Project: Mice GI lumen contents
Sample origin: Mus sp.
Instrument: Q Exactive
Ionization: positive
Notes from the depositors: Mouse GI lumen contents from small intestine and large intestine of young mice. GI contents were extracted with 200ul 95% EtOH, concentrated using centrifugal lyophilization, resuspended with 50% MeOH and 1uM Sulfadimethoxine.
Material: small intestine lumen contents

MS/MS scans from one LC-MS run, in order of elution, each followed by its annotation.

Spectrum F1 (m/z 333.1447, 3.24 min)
strong (>30%): 241.0972 [C14H13N2O2+ (loss of C3H8O3)] 283.1076 [C16H15N2O3+ (loss of CH6O2)] 301.1181 [C16H17N2O4+ (loss of CH4O)]
medium (5-30%): 90.9766 128.9537 226.0739 [C13H10N2O2+•] 229.0970 [C13H13N2O2+] 240.0887 242.1004 255.1128 [C15H15N2O2+ (loss of C2H6O3)] 284.1107 302.1217
weak (<5%): 124.1222 149.0598 [C9H9O2+] 150.0634 264.1501
What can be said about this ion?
Likely formula C17H20N2O5 ([M+H]+, ion C17H21N2O5+). Estimated probability 0.97.

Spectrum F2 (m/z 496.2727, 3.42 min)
strong (>30%): 126.0221 [C2H8NO3S+]
medium (5-30%): 81.0699 [C6H9+] 93.0699 [C7H9+] 95.0855 [C7H11+] 105.0699 [C8H9+] 107.0855 [C8H11+] 119.0857 [C9H11+] 121.1013 [C9H13+] 133.1013 [C10H13+] 145.1012 [C11H13+] 147.1169 [C11H15+] 157.1012 [C12H13+] 159.1168 [C12H15+] 161.1325 [C12H17+] 171.1168 [C13H15+] 173.1326 [C13H17+] 197.1328 [C15H17+] 199.1484 [C15H19+] 206.0482 211.1483 [C16H19+] 213.1639 [C16H21+] 224.0586 [C7H14NO5S+] 225.1273 [C16H17O+] 227.1792 253.1949 307.2418 308.2451 317.2258 325.2521 335.2367 [C24H31O+] 460.2515 478.2620 479.2651
weak (<5%): 131.0855 [C10H11+] 143.0856 [C11H11+] 185.1327 [C14H17+]
Which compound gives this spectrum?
Level 3: related to the [M+H-2H2O]+ ion of (((3a,4b,7a)-3,4,7-trihydroxy-24-oxocholan-24-yl)amino)ethanesulfonic acid, CC(CCC(=O)NCCS(=O)(=O)O)C1CCC2C3C(O)CC4C(O)C(O)CCC4(C)C3CCC12C, with +O (+15.9949 Da). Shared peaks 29, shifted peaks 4. Ion formula C26H42NO6S+. The formula is firmer than the structure.

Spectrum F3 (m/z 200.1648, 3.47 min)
strong (>30%): 81.0700 [C6H9+] 85.0648 [C5H9O+] 95.0855 [C7H11+] 115.9793 128.1435 128.9508 131.9744 147.1167 [C11H15+ (loss of 2 H2O + NH3)] 165.1277 [C11H17O+ (loss of H2O + NH3)]
medium (5-30%): 53.0375 55.9348 67.0545 [C5H7+] 69.0701 [C5H9+] 71.0494 [C4H7O+] 74.0966 79.0544 [C6H7+] 88.9685 97.0647 [C6H9O+] 100.8894 107.9507 121.1011 [C9H13+ (loss of C2H9NO2)] 123.1167 [C9H15+ (loss of C2H7NO2)] 129.9549 135.9454 149.9849 158.9613 159.9691 167.9689 172.0756 182.0927 183.1380 [C11H19O2+ (loss of NH3)]
Best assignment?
Ion formula C11H22NO2+; adduct and structure open. Estimated probability 0.96.

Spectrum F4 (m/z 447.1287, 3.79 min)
strong (>30%): 271.0963 [C16H15O4+]
medium (5-30%): 128.9535 131.0494 [C9H7O+] 167.0338 [C8H7O4+] 272.0993
weak (<5%): 96.1274 141.0177 141.0231 337.0929 434.7206
Best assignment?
Likely formula C22H22O10 ([M+H]+, ion C22H23O10+). Likely class: Flavonoids. Estimated probability 0.98.

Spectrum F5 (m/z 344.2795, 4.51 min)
strong (>30%): 85.0285 [C4H5O2+] 90.9767 344.2796 [precursor]
medium (5-30%): 78.0595 89.0596 91.8906 111.9537 119.1516 125.9540 130.8696 138.0378 138.0671 186.0012 206.2034 211.9142 236.1286 311.9314 313.1547
Best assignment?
Tentative composition C19H38NO4+. Likely class: Fatty Acyls. Estimated probability 0.90.

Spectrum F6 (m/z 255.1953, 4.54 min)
strong (>30%): 95.0855 [C7H11+] 109.1012 [C8H13+] 191.1794 [C14H23+ (loss of CH2O2 + H2O)] 237.1847 [C15H25O2+ (loss of H2O)]
medium (5-30%): 69.0701 [C5H9+] 81.0700 [C6H9+] 83.0856 [C6H11+] 84.9598 85.0647 [C5H9O+] 89.0595 97.0646 [C6H9O+] 99.0804 [C6H11O+] 107.0855 [C8H11+] 113.0597 [C6H9O2+] 113.0959 [C7H13O+] 121.1012 [C9H13+] 123.1168 [C9H15+] 127.1117 [C8H15O+] 129.1136 133.0857 135.1170 [C10H15+] 137.0963 [C9H13O+] 139.1121 [C9H15O+] 141.0915 [C8H13O2+] 151.1116 [C10H15O+] 161.1322 [C12H17+ (loss of C3H10O3)] 163.1481 [C12H19+ (loss of C3H8O3)] 177.1639 [C13H21+ (loss of C2H6O3)] 179.1431 [C12H19O+ (loss of C3H8O2)] 192.1829 201.1637 [C15H21+ (loss of 3 H2O)] 214.9168 219.1742 [C15H23O+ (loss of 2 H2O)] 232.9285 238.1881 246.9662
Annotation?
Ion formula C15H27O3+; adduct and structure open. Estimated probability 1.00.

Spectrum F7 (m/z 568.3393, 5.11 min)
strong (>30%): 104.1070 [C5H14NO+] 184.0735 [C5H15NO4P+]
medium (5-30%): 60.0812 [C3H10N+] 86.0964 [C5H12N+] 124.9999 [C2H6O4P+]
weak (<5%): 71.0732 79.0544 87.0998 105.1104 185.0770 258.1100 550.3299 568.3391 [precursor]
Best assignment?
Lipid: LPC 22:6 (C30H50NO7P, [M+H]+). The chain is known only by its carbons and double bonds.

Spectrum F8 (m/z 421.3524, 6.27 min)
strong (>30%): 89.0597 90.9766 133.0860 195.1231 [C8H19O5+]
medium (5-30%): 80.9480 87.0444 [C4H7O2+] 91.0541 [C7H7+] 151.0967 [C6H15O4+] 158.9641 177.1123 197.9656 216.9229 226.9520 239.1488 [C10H23O6+]
weak (<5%): 57.0703 [C4H9+] 77.1016 107.0703 [C4H11O3+] 173.9129 343.8294 398.8487
Identity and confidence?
Likely formula C23H48O6 ([M+H]+, ion C23H49O6+). Likely class: Organooxygen compounds. Estimated probability 0.95.
Structure candidates for C23H48O6 [M+H]+, most likely first: 0.30 2-[2-[2-[2-(2-tridecoxyethoxy)ethoxy]ethoxy]ethoxy]ethanol, CCCCCCCCCCCCCOCCOCCOCCOCCOCCO; 0.70 other

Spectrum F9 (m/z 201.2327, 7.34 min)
strong (>30%): 128.1434 [C8H18N+ (loss of C4H11N)] 161.0820
medium (5-30%): 129.1468
weak (<5%): 72.0809 79.0291 86.0965 91.8921 93.0447 119.0435 119.0604 120.0556 121.0635 122.0711 134.0714 136.0869 160.0745 162.0779 162.0845 162.0905 171.1809 173.0788 179.0925 201.2329 [precursor]
What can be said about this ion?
Likely formula C12H28N2 ([M+H]+, ion C12H29N2+). Likely class: Organonitrogen compounds. Estimated probability 0.90.
Structure candidates for C12H28N2 [M+H]+, most likely first: 0.28 N,N,N',N'-tetraethylbutane-1,4-diamine, CCN(CC)CCCCN(CC)CC; 0.72 other
